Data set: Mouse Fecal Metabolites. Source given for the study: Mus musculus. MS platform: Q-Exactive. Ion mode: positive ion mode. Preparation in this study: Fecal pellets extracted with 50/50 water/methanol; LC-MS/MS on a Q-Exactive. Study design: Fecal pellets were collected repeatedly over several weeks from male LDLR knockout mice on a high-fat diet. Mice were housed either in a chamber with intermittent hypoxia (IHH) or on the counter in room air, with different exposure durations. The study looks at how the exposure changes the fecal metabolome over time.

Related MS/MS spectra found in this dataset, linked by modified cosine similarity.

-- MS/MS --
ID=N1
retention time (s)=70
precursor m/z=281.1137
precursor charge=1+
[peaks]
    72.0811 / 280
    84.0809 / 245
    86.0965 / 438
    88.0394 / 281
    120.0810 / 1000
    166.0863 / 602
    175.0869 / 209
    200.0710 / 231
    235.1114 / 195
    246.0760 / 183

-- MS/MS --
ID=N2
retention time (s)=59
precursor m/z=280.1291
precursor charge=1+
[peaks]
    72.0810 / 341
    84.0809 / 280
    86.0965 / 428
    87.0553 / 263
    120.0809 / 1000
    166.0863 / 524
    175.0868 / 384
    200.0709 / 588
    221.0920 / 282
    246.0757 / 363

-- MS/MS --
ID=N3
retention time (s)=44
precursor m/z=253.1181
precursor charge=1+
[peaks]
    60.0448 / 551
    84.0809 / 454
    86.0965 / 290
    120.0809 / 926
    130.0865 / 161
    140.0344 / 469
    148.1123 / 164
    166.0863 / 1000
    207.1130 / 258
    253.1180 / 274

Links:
N1 = N2 +O -HN (0.9846)
N1 = N3 +CO (27.9956)

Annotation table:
N1: Main product ions: 166.0863 C9H12NO2+, 120.0810 C8H10N+. Formula C13H16N2O5, ion [M+H]+. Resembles Asp-Phe (c1cccc(CC(N=C(O)C(N)CC(=O)O)C(=O)O)c1) but not peak for peak; possibly an isomer. Class: Organic acids and derivatives > Carboxylic acids and derivatives.
N2: Likely formula C13H17N3O4 ([M+H]+, ion C13H18N3O4+). Class: Carboxylic acids and derivatives.
N3: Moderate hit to Ser-phe, NC(CO)C(=O)NC(Cc1ccccc1)C(=O)O; C12H16N2O4 as [M+H]+. The formula is firmer than the structure. Belongs to Organic acids and derivatives > Carboxylic acids and derivatives.
